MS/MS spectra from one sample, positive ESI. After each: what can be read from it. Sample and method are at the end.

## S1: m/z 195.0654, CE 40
81.0342|999 [C5H5O+ loss of C5H6O3] 167.0861|825 135.0439|797 [C8H7O2+ loss of C2H4O2] 165.0708|680 107.0495|628 [C7H7O+ loss of C3H4O3] 195.0645|598 [C10H11O4+ precursor] 177.0559|589 [C10H9O3+ loss of H2O] 163.0403|568 [C9H7O3+ loss of CH4O] 180.0945|520 109.0291|493 [C6H5O2+ loss of C4H6O2] 149.0591|436 79.0550|397 [C6H7+ loss of C4H4O4] 121.9347|353
Result: Ion formula C10H11O4+; adduct and structure open. Estimated probability 1.00. Elutes at 0.5 min.
Possible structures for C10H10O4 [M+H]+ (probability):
Methyl 2,5-dihydroxycinnamate, COC(=O)C=Cc1cc(O)ccc1O 35%
something else 65%

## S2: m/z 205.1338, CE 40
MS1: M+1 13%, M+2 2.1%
205.1334|999 [C12H17N2O+ precursor] 58.0658|257 [C3H8N+ loss of C9H9NO] 190.9972|13 177.9564|11 146.0598|10 [C9H8NO+ loss of C3H9N] 191.9723|10 108.0811|9 145.9668|8 159.0796|7 163.9771|6
Result: C12H17N2O+; most likely C12H16N2O as [M+H]+. No structure assigned. Estimated probability 0.93. Elutes at 0.7 min.
Possible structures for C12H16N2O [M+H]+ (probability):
N-Methylcytisine, CN1CC2CC(C1)c1cccc(=O)n1C2 49%
something else 51%

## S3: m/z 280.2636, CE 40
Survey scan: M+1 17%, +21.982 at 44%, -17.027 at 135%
280.2638|999 [C18H34NO+ precursor] 263.2379|476 [C18H31O+ loss of NH3] 81.0704|393 [C6H9+ loss of C12H25NO] 266.9987|392 95.0858|375 [C7H11+ loss of C11H23NO] 55.0550|333 [C4H7+] 69.0706|247 [C5H9+] 109.1013|236 [C8H13+ loss of C10H21NO] 57.0706|232 [C4H9+] 67.0548|222 [C5H7+] 90.8843|214
Result: Ion formula C18H34NO+; adduct and structure open. Estimated probability 1.00. Elutes at 0.4 min.

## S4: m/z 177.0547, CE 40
177.0543|999 [C10H9O3+ precursor] 149.0596|289 [C9H9O2+ loss of CO] 131.0494|247 [C9H7O+ loss of CH2O2] 131.0849|190 121.0648|185 [C8H9O+ loss of C2O2] 121.1012|180 107.0493|171 [C7H7O+ loss of C3H2O2] 93.0703|167 [C7H9+ loss of C3O3] 117.0334|153 [C8H5O+ loss of C2H4O2] 145.0284|147 [C9H5O2+ loss of CH4O] 107.0856|142 135.1164|136 159.0805|131 69.0339|124 [C4H5O+ loss of C6H4O2] 89.0388|123 [C7H5+ loss of C3H4O3] 149.0966|117 159.1168|108 91.0543|107 [C7H7+ loss of C3H2O3] 81.0703|99 59.9945|96 88.0219|95
Result: Ion formula C10H9O3+; adduct and structure open. Estimated probability 0.96. Elutes at 0.4 min.
Possible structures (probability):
Methyl caffeate, COC(=O)C=Cc1ccc(O)c(O)c1 as [M+H-H2O]+ 30%
4-methoxy-3-methylidene-1-benzofuran-2-one, C=C1C(=O)Oc2cccc(OC)c21 as [M+H]+ 4%
something else 66%

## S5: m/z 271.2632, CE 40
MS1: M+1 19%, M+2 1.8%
271.2632|999 [C17H35O2+ precursor] 57.0706|359 [C4H9+] 219.1304|203 103.0755|140 [C5H11O2+ loss of C12H24] 71.0862|135 [C5H11+] 69.0704|99 [C5H9+] 55.0550|92 [C4H7+] 219.1559|87 83.0860|84 [C6H11+ loss of C11H24O2] 97.1014|55 [C7H13+ loss of C10H22O2] 138.0830|49 113.8463|44 70.9322|44 152.1880|43 72.9618|40
Result: C17H35O2+; most likely C17H34O2 as [M+H]+. No structure assigned. Estimated probability 0.92. Elutes at 0.4 min.

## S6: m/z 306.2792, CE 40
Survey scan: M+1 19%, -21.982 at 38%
306.2792|999 [C20H36NO+ precursor] 98.0602|107 [C5H8NO+] 67.0548|80 [C5H7+] 300.9687|79 95.0854|53 [C7H11+] 69.0703|49 [C5H9+] 208.9188|40
Result: Ion formula C20H36NO+; adduct and structure open. Estimated probability 1.00. Elutes at 0.4 min.

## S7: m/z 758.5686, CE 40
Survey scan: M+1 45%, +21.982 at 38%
184.0734|999 [C5H15NO4P+] 86.0969|230 [C5H12N+] 125.0000|153 [C2H6O4P+] 300.9571|44 185.0774|37 758.5674|35 [C42H81NO8P+ precursor] 60.0814|27 418.1377|27 573.3674|25 387.0629|23 121.1461|23 442.8131|23 81.0712|23
Result: Level 3: PC 34:2 | C42H80NO8P | [M+H]+. Elutes at 0.7 min.

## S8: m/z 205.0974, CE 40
58.0658|999 [C3H8N+ loss of C8H5NO2] 205.0971|80 [C11H13N2O2+ precursor] 177.9563|50 191.9721|48 146.0600|45 [C9H8NO+ loss of C2H5NO] 190.9974|41 159.0803|32 145.9668|31 108.0811|28 163.9765|27
Result: Ion formula C11H13N2O2+; adduct and structure open. Estimated probability 0.95. Elutes at 0.8 min.

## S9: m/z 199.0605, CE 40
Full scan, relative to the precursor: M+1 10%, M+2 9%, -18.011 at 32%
140.0465|999 [C7H8O3+•] 155.0702|273 [C8H11O3+ loss of CO2] 95.0495|193 [C6H7O+ loss of C3H4O4] 123.0442|145 [C7H7O2+ loss of C2H4O3] 159.0131|110 125.0234|90 [C6H5O3+ loss of C3H6O2] 181.0495|64 [C9H9O4+ loss of H2O] 199.0600|58 [C9H11O5+ precursor] 184.9693|58 74.0970|55 167.0339|37 [C8H7O4+ loss of CH4O] 168.9743|29 53.0393|24 130.9819|22 100.0760|21 121.0287|20 [C7H5O2+ loss of C2H6O3]
Result: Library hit: Syringic acid; C9H10O5; [M+H]+; COc1cc(C(=O)O)cc(OC)c1O. Class: Benzenoids > Benzene and substituted derivatives. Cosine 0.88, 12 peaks. Elutes at 0.6 min.

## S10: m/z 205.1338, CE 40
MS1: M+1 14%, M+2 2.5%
205.1333|999 [C12H17N2O+ precursor] 58.0658|253 [C3H8N+ loss of C9H9NO] 190.9971|10 146.0599|10 177.9568|9 108.0810|9 191.9723|9 145.9665|7 159.0798|7
Result: C12H17N2O+; most likely C12H16N2O as [M+H]+. No structure assigned. Estimated probability 0.93. Elutes at 0.9 min.
Possible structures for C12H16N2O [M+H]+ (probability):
N-Methylcytisine, CN1CC2CC(C1)c1cccc(=O)n1C2 49%
something else 51%

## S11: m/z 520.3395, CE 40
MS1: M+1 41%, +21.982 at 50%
184.0736|999 [C5H15NO4P+] 104.1073|618 [C5H14NO+] 216.9258|606 86.0970|356 [C5H12N+] 520.3400|332 [C26H51NO7P+ precursor] 124.9996|252 [C2H6O4P+] 300.9459|103 90.9664|81 207.0057|77 [C6H8O6P+] 300.9790|77 322.0497|77
Result: [M+H]+ of LPC 18:2, C26H50NO7P (rule-based lipid annotation). Elutes at 0.7 min.

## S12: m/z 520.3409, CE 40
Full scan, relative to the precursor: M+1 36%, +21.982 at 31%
184.0735|999 [C5H15NO4P+] 217.2235|747 104.1071|574 [C5H14NO+] 520.3394|256 [C26H51NO7P+ precursor] 124.9995|241 [C2H6O4P+] 86.0967|202 [C5H12N+] 300.9623|187 60.0815|97 [C3H10N+] 72.0981|90 51.8978|76
Result: Fragments are those of a lysophosphatidylcholine. Mass fits LPC 18:2, C26H50NO7P, as [M+H]+. Elutes at 0.8 min.

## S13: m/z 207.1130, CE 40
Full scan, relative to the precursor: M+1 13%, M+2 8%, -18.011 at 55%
207.1133|999 [C11H15N2O2+ precursor] 164.0708|141 [C9H10NO2+ loss of C2H5N] 146.0596|88 [C9H8NO+ loss of C2H7NO] 189.1023|55 [C11H13N2O+ loss of H2O] 95.0857|35 [C7H11+ loss of C4H4N2O2] 160.0753|29 [C10H10NO+ loss of CH5NO] 149.0960|19 [C10H13O+ loss of CH2N2O] 123.0810|19 [C8H11O+ loss of C3H4N2O] 147.1165|19 189.1249|15 105.0698|14 [C8H9+ loss of C3H6N2O2] 165.0551|13 91.0542|13 [C7H7+ loss of C4H8N2O2] 81.0702|12 [C6H9+ loss of C5H6N2O2] 147.0455|12 53.9275|11
Result: C11H15N2O2+; most likely C11H14N2O2 as [M+H]+. No structure assigned. Estimated probability 0.98. Elutes at 0.4 min.

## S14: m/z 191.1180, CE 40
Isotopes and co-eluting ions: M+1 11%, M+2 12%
191.1183|999 [C11H15N2O+ precursor] 148.0757|255 [C9H10NO+ loss of C2H5N] 145.0647|34 [C10H9O+ loss of CH6N2] 163.0749|22 121.1021|17 [C9H13+ loss of C2H2N2O] 135.1154|15 135.0801|14 [C9H11O+ loss of C2H4N2] 131.0846|13 55.0189|11 [C3H3O+ loss of C8H12N2] 93.0699|11 [C7H9+ loss of C4H6N2O] 57.0655|11
Result: Ion formula C11H15N2O+; adduct and structure open. Likely class: Lupin alkaloids. May be an in-source fragment. Estimated probability 1.00. Elutes at 0.4 min.

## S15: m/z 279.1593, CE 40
149.0234|999 [C8H5O3+ loss of C8H18O] 216.7772|273 67.0549|252 [C5H7+] 84.9604|247 81.0705|214 [C6H9+ loss of C10H14O4] 95.0862|202 [C7H11+ loss of C9H12O4] 206.8872|197 248.9003|190 208.8842|170 57.0705|133 [C4H9+] 224.8990|122 109.1012|121 [C8H13+ loss of C8H10O4] 174.9007|115 72.9377|98 251.0700|90 236.8785|88 55.9351|82 220.9054|76 69.0707|76 [C5H9+] 192.9107|70 178.8931|65 123.1167|62 [C9H15+ loss of C7H8O4]
Result: Ion formula C16H23O4+; adduct and structure open. Likely class: Benzene and substituted derivatives. Estimated probability 0.99. Elutes at 0.8 min.

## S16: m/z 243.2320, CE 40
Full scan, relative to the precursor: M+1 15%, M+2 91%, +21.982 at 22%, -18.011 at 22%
243.2327|999 [C15H31O2+ precursor] 57.0706|353 [C4H9+ loss of C11H22O2] 88.8726|155 71.0499|141 [C4H7O+ loss of C11H24O] 134.0310|129 69.0704|125 [C5H9+ loss of C10H22O2]
Result: Ion formula C15H31O2+; adduct and structure open. Estimated probability 1.00. Elutes at 0.4 min.
Possible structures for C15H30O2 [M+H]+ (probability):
Methyl tetradecanoate, CCCCCCCCCCCCCC(=O)OC 30%
Heptyl octanoate, CCCCCCCOC(=O)CCCCCCC 6%
something else 64%

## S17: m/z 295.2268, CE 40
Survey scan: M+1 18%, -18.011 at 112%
95.0859|999 [C7H11+] 81.8997|899 277.2166|798 [C18H29O2+ loss of H2O] 117.8671|789
Result: Ion formula C18H31O3+; adduct and structure open. Estimated probability 1.00. Elutes at 0.5 min.

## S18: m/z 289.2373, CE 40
171.1382|999 [C10H19O2+ loss of C6H14O2] 57.0706|767 [C4H9+] 161.9510|309 57.9778|293 254.2470|290
Result: Ion formula C16H33O4+; adduct and structure open. Estimated probability 0.95. Elutes at 0.5 min.
Possible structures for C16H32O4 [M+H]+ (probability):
2-(2-butoxyethoxy)ethyl octanoate, CCCCCCCC(=O)OCCOCCOCCCC 28%
2-(2-butoxyethoxy)ethyl 2-ethyl-4-methylpentanoate, CCCCOCCOCCOC(=O)C(CC)CC(C)C 5%
Diethylene glycol monolaurate, CCCCCCCCCCCC(=O)OCCOCCO 3%
something else 64%

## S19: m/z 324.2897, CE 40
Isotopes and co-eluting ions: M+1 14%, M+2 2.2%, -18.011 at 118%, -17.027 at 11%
216.9355|999 62.0607|952 [C2H8NO+] 324.2892|630 [C20H38NO2+ precursor] 216.9093|305 300.9739|248 81.0703|242 [C6H9+] 95.0860|222 [C7H11+] 67.0549|220 [C5H7+] 297.9036|145 255.0543|144
Result: N-acylethanolamine; NAE 18:2; C20H37NO2; [M+H]+. Elutes at 0.4 min.

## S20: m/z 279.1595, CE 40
149.0234|999 [C8H5O3+ loss of C8H18O] 81.0704|397 [C6H9+ loss of C10H14O4] 84.9602|358 67.0549|309 [C5H7+] 95.0860|308 [C7H11+ loss of C9H12O4] 248.9008|289 208.8838|265 174.9004|219 72.9375|218 206.8880|196 266.9104|168 57.0705|161 [C4H9+] 224.8984|158 109.1011|157 [C8H13+ loss of C8H10O4] 123.1163|140 [C9H15+ loss of C7H8O4] 178.8925|124 236.8774|117 261.9090|113 235.8932|110 234.8812|106 192.9116|100 190.8734|99
Result: Ion formula C16H23O4+; adduct and structure open. Estimated probability 0.96. Elutes at 0.7 min.

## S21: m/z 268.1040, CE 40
136.0617|999 [C5H6N5+ loss of C5H8O4] 81.9955|128 63.9053|123 62.9096|122 220.0645|114
Result: Ion formula C10H14N5O4+; adduct and structure open. Estimated probability 0.93. Elutes at 0.5 min.
Possible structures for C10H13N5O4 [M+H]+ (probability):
Adenosine, Nc1ncnc2c1ncn2C1OC(CO)C(O)C1O 30%
2-(hydroxymethyl)-5-(2-imino-1H-purin-9-yl)oxolane-3,4-diol, N=c1nc2c(c[nH]1)ncn2C1OC(CO)C(O)C1O 6%
something else 64%

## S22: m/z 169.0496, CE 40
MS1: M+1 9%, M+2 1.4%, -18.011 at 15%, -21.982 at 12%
141.0546|999 [C7H9O3+ loss of CO] 169.0495|651 [C8H9O4+ precursor] 109.0286|322 [C6H5O2+ loss of C2H4O2] 126.0314|300 [C6H6O3+•] 111.0078|167 [C5H3O3+ loss of C3H6O] 81.0341|90 [C5H5O+ loss of C3H4O3] 109.1013|79 151.1114|63 111.0441|49 [C6H7O2+ loss of C2H2O2] 81.0701|48 [C6H9+ loss of C2O4] 95.0491|48 [C6H7O+ loss of C2H2O3] 95.0856|47 67.0548|38 154.0251|36 123.0802|35 123.1165|34 151.0389|32 123.0439|31 142.0574|29 85.0285|29 151.0752|28 68.9977|28
Result: C8H9O4+; most likely C8H8O4 as [M+H]+. No structure assigned. Estimated probability 0.82. Elutes at 0.4 min.
Possible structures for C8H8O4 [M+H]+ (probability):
2,6-Dimethoxyquinone, COC1=CC(=O)C=C(OC)C1=O 30%
2,5-Dimethoxy-1,4-benzoquinone, COC1=CC(=O)C(OC)=CC1=O 17%
4,5-dimethoxycyclohexa-3,5-diene-1,2-dione, COC1=CC(=O)C(=O)C=C1OC 9%
3,5-dimethoxycyclohexa-3,5-diene-1,2-dione, COC1=CC(=O)C(=O)C(OC)=C1 5%
something else 39%

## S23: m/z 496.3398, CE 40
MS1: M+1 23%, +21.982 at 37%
184.0735|999 [C5H15NO4P+] 104.1073|605 [C5H14NO+] 496.3437|402 [C24H51NO7P+ precursor] 86.0970|281 [C5H12N+] 219.9691|279 124.9999|158 [C2H6O4P+] 300.9800|67 357.7007|54
Result: Level 3: LPC 16:0 | C24H50NO7P | [M+H]+. The spectrum gives chain length, not branching or attachment site. Elutes at 0.6 min.

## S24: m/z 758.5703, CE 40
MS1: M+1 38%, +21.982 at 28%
184.0735|999 [C5H15NO4P+] 86.0969|225 [C5H12N+] 125.0000|180 [C2H6O4P+] 218.0163|161 758.5682|57 [C42H81NO8P+ precursor] 300.9546|46 60.0815|31 661.0875|27 300.9898|26 54.0587|25 720.2583|25
Result: Fragments are those of a phosphatidylcholine. Mass fits PC 34:2, C42H80NO8P, as [M+H]+. Elutes at 0.8 min.

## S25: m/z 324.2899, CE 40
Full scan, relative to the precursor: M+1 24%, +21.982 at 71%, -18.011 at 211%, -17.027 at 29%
62.0608|999 [C2H8NO+] 219.8680|671 324.2890|571 [C20H38NO2+ precursor] 309.9002|407 277.8735|307 300.9638|305 218.8686|255 67.0548|247 [C5H7+] 208.8834|237 209.8853|209 263.9032|187 220.8669|151 98.8736|143 226.8914|142 259.8630|135
Result: Lipid: NAE 18:2 (C20H37NO2, [M+H]+). The chain is known only by its carbons and double bonds. Elutes at 0.8 min.

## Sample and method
Source: Triticum aestivum
Instrument: Thermo Q Exactive HF-X Orbitrap
Sample metadata: method: positive polarity, C18; strain: Zhoumai 22; extract: 80% methanol; material: grain; sample source: wheat grains; chromatography: Reversed phase; Thermo Hypersil GOLD C18 (100 x 2.1mm, 1.9um)
Dataset: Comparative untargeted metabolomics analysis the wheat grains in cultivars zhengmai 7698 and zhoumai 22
